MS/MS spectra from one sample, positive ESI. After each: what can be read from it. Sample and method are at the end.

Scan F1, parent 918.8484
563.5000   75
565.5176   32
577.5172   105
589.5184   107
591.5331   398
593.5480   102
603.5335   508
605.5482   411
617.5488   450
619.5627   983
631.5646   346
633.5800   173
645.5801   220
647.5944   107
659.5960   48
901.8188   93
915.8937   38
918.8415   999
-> Level 3: TG 55:2 | C58H108O6 | [M+NH4]+. Sum composition; the individual chains are not resolved. Retention time: 11.0 min.
Assigned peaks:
918.8415: C58H112NO6+ precursor
901.8188: C58H109O6+ (NH3 lost)
659.5960: C43H79O4+
647.5944: C42H79O4+
645.5801: C42H77O4+
633.5800: C41H77O4+
631.5646: C41H75O4+
617.5488: C40H73O4+
605.5482: C39H73O4+
603.5335: C39H71O4+
593.5480: C38H73O4+
591.5331: C38H71O4+
589.5184: C38H69O4+
577.5172: C37H69O4+

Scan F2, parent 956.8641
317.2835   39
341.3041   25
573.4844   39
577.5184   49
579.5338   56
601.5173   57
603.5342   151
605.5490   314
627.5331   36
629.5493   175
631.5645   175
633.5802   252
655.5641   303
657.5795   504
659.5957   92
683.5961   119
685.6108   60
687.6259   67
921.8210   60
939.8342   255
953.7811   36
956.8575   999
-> Level 3: TG 58:4 | C61H110O6 | [M+NH4]+. Only the total of carbons and double bonds is known. Retention time: 11.0 min.
Assigned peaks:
956.8575: C61H114NO6+ precursor
939.8342: C61H111O6+ (NH3 lost)
687.6259: C45H83O4+
685.6108: C45H81O4+
683.5961: C45H79O4+
659.5957: C43H79O4+
657.5795: C43H77O4+
655.5641: C43H75O4+
633.5802: C41H77O4+
631.5645: C41H75O4+
629.5493: C41H73O4+
627.5331: C41H71O4+
605.5490: C39H73O4+
603.5342: C39H71O4+
601.5173: C39H69O4+
579.5338: C37H71O4+
577.5184: C37H69O4+
341.3041: C21H41O3+
317.2835: C22H37O+

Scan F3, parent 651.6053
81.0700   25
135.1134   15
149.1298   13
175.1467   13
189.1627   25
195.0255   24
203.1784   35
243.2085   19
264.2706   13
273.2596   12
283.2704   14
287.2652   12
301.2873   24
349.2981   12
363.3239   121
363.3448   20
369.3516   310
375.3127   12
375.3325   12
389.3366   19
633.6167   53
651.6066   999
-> Lipid CE 18:1 (C45H78O2, [M+H]+); chains and positions are not fixed. Estimated probability 1.00. Retention time: 11.0 min.
Assigned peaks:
651.6066: C45H79O2+ precursor
369.3516: C27H45+
363.3239: C24H43O2+
203.1784: C15H23+
81.0700: C6H9+

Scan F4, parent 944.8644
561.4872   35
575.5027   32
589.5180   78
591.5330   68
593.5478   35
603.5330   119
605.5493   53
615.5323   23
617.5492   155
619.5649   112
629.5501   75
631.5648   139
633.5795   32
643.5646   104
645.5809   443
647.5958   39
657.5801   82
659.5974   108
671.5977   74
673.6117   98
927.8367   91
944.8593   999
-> Level 3: TG 57:3 | C60H110O6 | [M+NH4]+. Retention time: 11.0 min.
Assigned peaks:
944.8593: C60H114NO6+ precursor
927.8367: C60H111O6+ (NH3 lost)
673.6117: C44H81O4+
671.5977: C44H79O4+
659.5974: C43H79O4+
657.5801: C43H77O4+
647.5958: C42H79O4+
645.5809: C42H77O4+
643.5646: C42H75O4+
633.5795: C41H77O4+
631.5648: C41H75O4+
629.5501: C41H73O4+
619.5649: C40H75O4+
617.5492: C40H73O4+
615.5323: C40H71O4+
605.5493: C39H73O4+
603.5330: C39H71O4+
593.5478: C38H73O4+
591.5330: C38H71O4+
589.5180: C38H69O4+
575.5027: C37H67O4+
561.4872: C36H65O4+

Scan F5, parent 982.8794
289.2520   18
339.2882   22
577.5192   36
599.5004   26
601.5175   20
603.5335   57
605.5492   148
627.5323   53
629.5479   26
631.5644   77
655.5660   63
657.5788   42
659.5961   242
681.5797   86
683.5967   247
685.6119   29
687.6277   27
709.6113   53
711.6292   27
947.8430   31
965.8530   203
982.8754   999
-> Lipid: TG 60:5 (C63H112O6, [M+NH4]+). Sum composition; the individual chains are not resolved. Retention time: 11.0 min.
Assigned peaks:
982.8754: C63H116NO6+ precursor
965.8530: C63H113O6+ (NH3 lost)
947.8430: C63H111O5+ (H2O + NH3 lost)
711.6292: C47H83O4+
709.6113: C47H81O4+
687.6277: C45H83O4+
685.6119: C45H81O4+
683.5967: C45H79O4+
681.5797: C45H77O4+
659.5961: C43H79O4+
657.5788: C43H77O4+
655.5660: C43H75O4+
631.5644: C41H75O4+
629.5479: C41H73O4+
627.5323: C41H71O4+
605.5492: C39H73O4+
603.5335: C39H71O4+
601.5175: C39H69O4+
599.5004: C39H67O4+
577.5192: C37H69O4+
339.2882: C21H39O3+
289.2520: C20H33O+

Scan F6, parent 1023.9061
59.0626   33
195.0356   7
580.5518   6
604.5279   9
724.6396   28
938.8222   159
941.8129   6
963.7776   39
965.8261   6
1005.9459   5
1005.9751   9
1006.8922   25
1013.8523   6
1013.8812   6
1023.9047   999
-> Ion formula C65H119N2O6+; adduct and structure open. This ion alone may not settle the call. Estimated probability 0.95. Retention time: 11.0 min.
Assigned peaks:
1023.9047: C65H119N2O6+ precursor
938.8222: C60H108NO6+ (C5H11N lost)
724.6396: C48H84O4+•
604.5279: C38H70NO4+

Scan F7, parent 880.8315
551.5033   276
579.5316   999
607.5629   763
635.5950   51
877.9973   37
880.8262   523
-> Lipid: TG 52:0 (C55H106O6, [M+NH4]+). Sum composition; the individual chains are not resolved. Retention time: 11.1 min.
Assigned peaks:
880.8262: C55H110NO6+ precursor
635.5950: C41H79O4+
607.5629: C39H75O4+
579.5316: C37H71O4+
551.5033: C35H67O4+

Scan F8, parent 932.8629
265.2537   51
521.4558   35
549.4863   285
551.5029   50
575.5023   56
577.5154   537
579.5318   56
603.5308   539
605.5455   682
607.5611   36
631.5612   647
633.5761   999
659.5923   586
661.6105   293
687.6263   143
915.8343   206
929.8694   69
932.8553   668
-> Level 3: TG 56:2 | C59H110O6 | [M+NH4]+. Retention time: 11.1 min.
Assigned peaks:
932.8553: C59H114NO6+ precursor
915.8343: C59H111O6+ (NH3 lost)
687.6263: C45H83O4+
661.6105: C43H81O4+
579.5318: C37H71O4+
575.5023: C37H67O4+
551.5029: C35H67O4+
549.4863: C35H65O4+
265.2537: C18H33O+

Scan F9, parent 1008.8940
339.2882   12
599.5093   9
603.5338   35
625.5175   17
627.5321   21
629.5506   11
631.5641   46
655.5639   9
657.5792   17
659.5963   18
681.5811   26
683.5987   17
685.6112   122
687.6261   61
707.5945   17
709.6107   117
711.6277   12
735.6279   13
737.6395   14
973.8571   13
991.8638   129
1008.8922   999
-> Level 3: TG 62:6 | C65H114O6 | [M+NH4]+. Only the total of carbons and double bonds is known. Retention time: 11.1 min.
Assigned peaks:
1008.8922: C65H118NO6+ precursor
991.8638: C65H115O6+ (NH3 lost)
973.8571: C65H113O5+ (H2O + NH3 lost)
735.6279: C49H83O4+
711.6277: C47H83O4+
709.6107: C47H81O4+
707.5945: C47H79O4+
687.6261: C45H83O4+
685.6112: C45H81O4+
683.5987: C45H79O4+
681.5811: C45H77O4+
659.5963: C43H79O4+
657.5792: C43H77O4+
655.5639: C43H75O4+
631.5641: C41H75O4+
629.5506: C41H73O4+
627.5321: C41H71O4+
625.5175: C41H69O4+
603.5338: C39H71O4+
339.2882: C21H39O3+

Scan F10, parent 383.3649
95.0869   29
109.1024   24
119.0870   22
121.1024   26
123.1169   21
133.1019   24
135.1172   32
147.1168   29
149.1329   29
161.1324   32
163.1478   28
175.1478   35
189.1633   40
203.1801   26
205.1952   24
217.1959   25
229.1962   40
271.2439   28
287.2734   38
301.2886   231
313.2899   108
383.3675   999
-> Ion formula C28H47+; adduct and structure open. Estimated probability 0.95. Retention time: 11.1 min.
Assigned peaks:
383.3675: C28H47+ precursor
313.2899: C23H37+ (C5H10 lost)
301.2886: C22H37+ (C6H10 lost)
287.2734: C21H35+ (C7H12 lost)
271.2439: C20H31+ (C8H16 lost)
229.1962: C17H25+ (C11H22 lost)
217.1959: C16H25+ (C12H22 lost)
205.1952: C15H25+ (C13H22 lost)
203.1801: C15H23+ (C13H24 lost)
189.1633: C14H21+ (C14H26 lost)
175.1478: C13H19+
163.1478: C12H19+
161.1324: C12H17+
149.1329: C11H17+
147.1168: C11H15+
135.1172: C10H15+
133.1019: C10H13+
123.1169: C9H15+

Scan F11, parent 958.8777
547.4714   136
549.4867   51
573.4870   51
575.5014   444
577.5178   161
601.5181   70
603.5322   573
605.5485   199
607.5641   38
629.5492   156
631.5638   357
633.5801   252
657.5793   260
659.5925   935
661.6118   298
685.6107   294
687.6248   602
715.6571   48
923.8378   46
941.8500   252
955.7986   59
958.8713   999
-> Lipid: TG 58:3 (C61H112O6, [M+NH4]+). Only the total of carbons and double bonds is known. Retention time: 11.2 min.
Assigned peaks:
958.8713: C61H116NO6+ precursor
941.8500: C61H113O6+ (NH3 lost)
923.8378: C61H111O5+ (H2O + NH3 lost)
715.6571: C47H87O4+
685.6107: C45H81O4+
661.6118: C43H81O4+
657.5793: C43H77O4+
633.5801: C41H77O4+
631.5638: C41H75O4+
629.5492: C41H73O4+
607.5641: C39H75O4+
605.5485: C39H73O4+
603.5322: C39H71O4+
601.5181: C39H69O4+
577.5178: C37H69O4+
575.5014: C37H67O4+
573.4870: C37H65O4+
549.4867: C35H65O4+
547.4714: C35H63O4+

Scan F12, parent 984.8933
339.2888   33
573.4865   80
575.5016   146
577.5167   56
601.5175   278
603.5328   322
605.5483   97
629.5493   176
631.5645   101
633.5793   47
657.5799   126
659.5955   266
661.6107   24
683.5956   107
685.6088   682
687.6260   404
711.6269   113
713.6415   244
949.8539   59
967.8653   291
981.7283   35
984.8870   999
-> [M+NH4]+ of TG 60:4, C63H114O6 (rule-based lipid annotation). Retention time: 11.2 min.
Assigned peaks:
984.8870: C63H118NO6+ precursor
967.8653: C63H115O6+ (NH3 lost)
949.8539: C63H113O5+ (H2O + NH3 lost)
713.6415: C47H85O4+
711.6269: C47H83O4+
687.6260: C45H83O4+
683.5956: C45H79O4+
659.5955: C43H79O4+
657.5799: C43H77O4+
633.5793: C41H77O4+
631.5645: C41H75O4+
629.5493: C41H73O4+
605.5483: C39H73O4+
603.5328: C39H71O4+
601.5175: C39H69O4+
577.5167: C37H69O4+
575.5016: C37H67O4+
573.4865: C37H65O4+
339.2888: C21H39O3+

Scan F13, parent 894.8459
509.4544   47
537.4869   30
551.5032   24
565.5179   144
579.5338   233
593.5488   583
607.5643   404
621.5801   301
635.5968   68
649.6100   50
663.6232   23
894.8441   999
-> [M+NH4]+ of TG 53:0, C56H108O6 (rule-based lipid annotation). Retention time: 11.2 min.
Assigned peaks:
894.8441: C56H112NO6+ precursor
649.6100: C42H81O4+
635.5968: C41H79O4+
621.5801: C40H77O4+
607.5643: C39H75O4+
593.5488: C38H73O4+
579.5338: C37H71O4+
565.5179: C36H69O4+
551.5032: C35H67O4+
537.4869: C34H65O4+
509.4544: C32H61O4+

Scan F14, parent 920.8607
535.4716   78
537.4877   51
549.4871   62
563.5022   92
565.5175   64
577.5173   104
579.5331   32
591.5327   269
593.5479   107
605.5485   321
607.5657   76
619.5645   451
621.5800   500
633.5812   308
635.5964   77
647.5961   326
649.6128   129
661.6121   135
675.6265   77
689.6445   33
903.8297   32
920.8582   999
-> Lipid: TG 55:1 (C58H110O6, [M+NH4]+). Only the total of carbons and double bonds is known. Retention time: 11.2 min.
Assigned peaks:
920.8582: C58H114NO6+ precursor
689.6445: C45H85O4+
675.6265: C44H83O4+
661.6121: C43H81O4+
649.6128: C42H81O4+
647.5961: C42H79O4+
635.5964: C41H79O4+
633.5812: C41H77O4+
621.5800: C40H77O4+
619.5645: C40H75O4+
607.5657: C39H75O4+
605.5485: C39H73O4+
593.5479: C38H73O4+
591.5327: C38H71O4+
579.5331: C37H71O4+
577.5173: C37H69O4+
565.5175: C36H69O4+
563.5022: C36H67O4+
549.4871: C35H65O4+
537.4877: C34H65O4+
535.4716: C34H63O4+

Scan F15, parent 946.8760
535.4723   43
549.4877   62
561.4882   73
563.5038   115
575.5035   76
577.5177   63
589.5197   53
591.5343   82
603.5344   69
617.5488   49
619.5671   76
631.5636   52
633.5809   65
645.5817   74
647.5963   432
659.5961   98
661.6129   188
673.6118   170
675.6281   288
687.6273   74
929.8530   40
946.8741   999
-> Lipid: TG 57:2 (C60H112O6, [M+NH4]+). Sum composition; the individual chains are not resolved. Retention time: 11.2 min.
Assigned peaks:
946.8741: C60H116NO6+ precursor
929.8530: C60H113O6+ (NH3 lost)
687.6273: C45H83O4+
675.6281: C44H83O4+
673.6118: C44H81O4+
661.6129: C43H81O4+
659.5961: C43H79O4+
647.5963: C42H79O4+
645.5817: C42H77O4+
633.5809: C41H77O4+
631.5636: C41H75O4+
619.5671: C40H75O4+
617.5488: C40H73O4+
603.5344: C39H71O4+
591.5343: C38H71O4+
589.5197: C38H69O4+
577.5177: C37H69O4+
575.5035: C37H67O4+
563.5038: C36H67O4+
561.4882: C36H65O4+
549.4877: C35H65O4+
535.4723: C34H63O4+

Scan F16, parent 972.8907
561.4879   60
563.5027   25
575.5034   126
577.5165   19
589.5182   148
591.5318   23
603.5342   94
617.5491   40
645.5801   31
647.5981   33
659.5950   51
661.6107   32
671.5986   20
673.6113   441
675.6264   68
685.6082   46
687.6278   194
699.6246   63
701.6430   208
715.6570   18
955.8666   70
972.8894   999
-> triacylglycerol; TG 59:3; C62H114O6; [M+NH4]+. Sum composition; the individual chains are not resolved. Retention time: 11.2 min.
Assigned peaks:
972.8894: C62H118NO6+ precursor
955.8666: C62H115O6+ (NH3 lost)
715.6570: C47H87O4+
701.6430: C46H85O4+
687.6278: C45H83O4+
675.6264: C44H83O4+
673.6113: C44H81O4+
671.5986: C44H79O4+
661.6107: C43H81O4+
659.5950: C43H79O4+
647.5981: C42H79O4+
645.5801: C42H77O4+
617.5491: C40H73O4+
603.5342: C39H71O4+
591.5318: C38H71O4+
589.5182: C38H69O4+
577.5165: C37H69O4+
575.5034: C37H67O4+
563.5027: C36H67O4+
561.4879: C36H65O4+

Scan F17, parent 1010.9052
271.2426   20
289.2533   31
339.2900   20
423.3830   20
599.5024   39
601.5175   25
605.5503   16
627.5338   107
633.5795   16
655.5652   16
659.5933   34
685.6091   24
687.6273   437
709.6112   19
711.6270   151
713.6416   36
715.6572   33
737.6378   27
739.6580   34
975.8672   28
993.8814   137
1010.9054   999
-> triacylglycerol; TG 62:5; C65H116O6; [M+NH4]+. Retention time: 11.3 min.
Assigned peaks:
1010.9054: C65H120NO6+ precursor
993.8814: C65H117O6+ (NH3 lost)
739.6580: C49H87O4+
715.6572: C47H87O4+
713.6416: C47H85O4+
711.6270: C47H83O4+
709.6112: C47H81O4+
687.6273: C45H83O4+
627.5338: C41H71O4+
601.5175: C39H69O4+
599.5024: C39H67O4+
423.3830: C27H51O3+
339.2900: C21H39O3+
289.2533: C20H33O+
271.2426: C20H31+

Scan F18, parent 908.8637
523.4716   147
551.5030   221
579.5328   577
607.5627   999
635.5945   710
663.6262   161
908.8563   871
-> Lipid: TG 54:0 (C57H110O6, [M+NH4]+). Only the total of carbons and double bonds is known. Retention time: 11.3 min.
Assigned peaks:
908.8563: C57H114NO6+ precursor
663.6262: C43H83O4+
635.5945: C41H79O4+
579.5328: C37H71O4+
551.5030: C35H67O4+
523.4716: C33H63O4+

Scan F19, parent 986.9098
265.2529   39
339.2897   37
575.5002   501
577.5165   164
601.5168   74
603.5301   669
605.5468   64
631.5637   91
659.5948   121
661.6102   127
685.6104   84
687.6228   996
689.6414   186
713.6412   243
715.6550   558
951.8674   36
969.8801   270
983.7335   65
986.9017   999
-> Level 3: TG 60:3 | C63H116O6 | [M+NH4]+. Retention time: 11.4 min.
Assigned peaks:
986.9017: C63H120NO6+ precursor
969.8801: C63H117O6+ (NH3 lost)
713.6412: C47H85O4+
689.6414: C45H85O4+
685.6104: C45H81O4+
661.6102: C43H81O4+
659.5948: C43H79O4+
631.5637: C41H75O4+
601.5168: C39H69O4+
577.5165: C37H69O4+

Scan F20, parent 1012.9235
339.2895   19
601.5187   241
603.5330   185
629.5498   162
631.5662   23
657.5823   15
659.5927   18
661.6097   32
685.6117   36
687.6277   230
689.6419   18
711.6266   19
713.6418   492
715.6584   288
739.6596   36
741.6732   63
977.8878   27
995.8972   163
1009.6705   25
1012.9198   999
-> Level 3: TG 62:4 | C65H118O6 | [M+NH4]+. Only the total of carbons and double bonds is known. Retention time: 11.4 min.
Assigned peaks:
1012.9198: C65H122NO6+ precursor
995.8972: C65H119O6+ (NH3 lost)
977.8878: C65H117O5+ (H2O + NH3 lost)
741.6732: C49H89O4+
739.6596: C49H87O4+
715.6584: C47H87O4+
713.6418: C47H85O4+
687.6277: C45H83O4+
685.6117: C45H81O4+
661.6097: C43H81O4+
631.5662: C41H75O4+
629.5498: C41H73O4+
603.5330: C39H71O4+
601.5187: C39H69O4+

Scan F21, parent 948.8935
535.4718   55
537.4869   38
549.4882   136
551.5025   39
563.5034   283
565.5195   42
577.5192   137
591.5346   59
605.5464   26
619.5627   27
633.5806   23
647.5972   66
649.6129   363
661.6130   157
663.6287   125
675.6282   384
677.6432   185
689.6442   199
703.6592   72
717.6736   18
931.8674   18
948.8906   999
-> [M+NH4]+ of TG 57:1, C60H114O6 (rule-based lipid annotation). Sum composition; the individual chains are not resolved. Retention time: 11.5 min.
Assigned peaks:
948.8906: C60H118NO6+ precursor
931.8674: C60H115O6+ (NH3 lost)
717.6736: C47H89O4+
703.6592: C46H87O4+
689.6442: C45H85O4+
677.6432: C44H85O4+
675.6282: C44H83O4+
663.6287: C43H83O4+
661.6130: C43H81O4+
649.6129: C42H81O4+
647.5972: C42H79O4+
633.5806: C41H77O4+
619.5627: C40H75O4+
591.5346: C38H71O4+
577.5192: C37H69O4+
565.5195: C36H69O4+
563.5034: C36H67O4+
551.5025: C35H67O4+
549.4882: C35H65O4+
537.4869: C34H65O4+
535.4718: C34H63O4+

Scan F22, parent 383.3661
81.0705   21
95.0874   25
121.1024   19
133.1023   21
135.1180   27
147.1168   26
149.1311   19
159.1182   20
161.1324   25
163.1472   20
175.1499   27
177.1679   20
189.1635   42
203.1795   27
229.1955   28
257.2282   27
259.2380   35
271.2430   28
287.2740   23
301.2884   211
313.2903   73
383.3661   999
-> Ion formula C28H47+; adduct and structure open. Likely class: Steroids and steroid derivatives. Estimated probability 0.95. Retention time: 11.5 min.
Assigned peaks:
383.3661: C28H47+ precursor
313.2903: C23H37+ (C5H10 lost)
301.2884: C22H37+ (C6H10 lost)
287.2740: C21H35+ (C7H12 lost)
271.2430: C20H31+ (C8H16 lost)
257.2282: C19H29+ (C9H18 lost)
229.1955: C17H25+ (C11H22 lost)
203.1795: C15H23+ (C13H24 lost)
189.1635: C14H21+ (C14H26 lost)
161.1324: C12H17+
147.1168: C11H15+
135.1180: C10H15+
133.1023: C10H13+
81.0705: C6H9+

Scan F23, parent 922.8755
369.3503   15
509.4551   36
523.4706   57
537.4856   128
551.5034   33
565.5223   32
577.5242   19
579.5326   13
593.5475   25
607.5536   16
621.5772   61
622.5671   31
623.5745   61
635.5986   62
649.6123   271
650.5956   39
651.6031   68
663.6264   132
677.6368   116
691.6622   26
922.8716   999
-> The ion is best explained as C58H116NO6+. Retention time: 11.5 min.
Assigned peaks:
922.8716: C58H116NO6+ precursor
691.6622: C45H87O4+
663.6264: C43H83O4+
649.6123: C42H81O4+
635.5986: C41H79O4+
593.5475: C38H73O4+
579.5326: C37H71O4+
565.5223: C36H69O4+
551.5034: C35H67O4+
537.4856: C34H65O4+
523.4706: C33H63O4+
509.4551: C32H61O4+
369.3503: C27H45+

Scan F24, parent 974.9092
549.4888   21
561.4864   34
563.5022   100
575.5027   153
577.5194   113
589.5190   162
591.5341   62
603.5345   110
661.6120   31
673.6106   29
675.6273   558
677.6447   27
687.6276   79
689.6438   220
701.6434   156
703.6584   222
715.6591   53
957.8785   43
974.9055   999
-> [M+NH4]+ of TG 59:2, C62H116O6 (rule-based lipid annotation). Retention time: 11.5 min.
Assigned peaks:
974.9055: C62H120NO6+ precursor
715.6591: C47H87O4+
703.6584: C46H87O4+
701.6434: C46H85O4+
689.6438: C45H85O4+
687.6276: C45H83O4+
677.6447: C44H85O4+
675.6273: C44H83O4+
673.6106: C44H81O4+
661.6120: C43H81O4+
603.5345: C39H71O4+
591.5341: C38H71O4+
589.5190: C38H69O4+
577.5194: C37H69O4+
575.5027: C37H67O4+
563.5022: C36H67O4+
561.4864: C36H65O4+

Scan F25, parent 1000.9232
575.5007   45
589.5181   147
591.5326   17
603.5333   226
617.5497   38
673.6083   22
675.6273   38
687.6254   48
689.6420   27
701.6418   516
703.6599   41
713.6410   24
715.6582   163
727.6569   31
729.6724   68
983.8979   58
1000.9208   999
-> Level 3: TG 61:3 | C64H118O6 | [M+NH4]+. Retention time: 11.5 min.
Assigned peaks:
1000.9208: C64H122NO6+ precursor
983.8979: C64H119O6+ (NH3 lost)
729.6724: C48H89O4+
727.6569: C48H87O4+
715.6582: C47H87O4+
713.6410: C47H85O4+
703.6599: C46H87O4+
701.6418: C46H85O4+
689.6420: C45H85O4+
687.6254: C45H83O4+
675.6273: C44H83O4+
617.5497: C40H73O4+
603.5333: C39H71O4+
589.5181: C38H69O4+
575.5007: C37H67O4+

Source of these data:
Species: Homo sapiens
Run details: method: positive mode QTOF; material: cultured liver cells; strain: HepG2
Data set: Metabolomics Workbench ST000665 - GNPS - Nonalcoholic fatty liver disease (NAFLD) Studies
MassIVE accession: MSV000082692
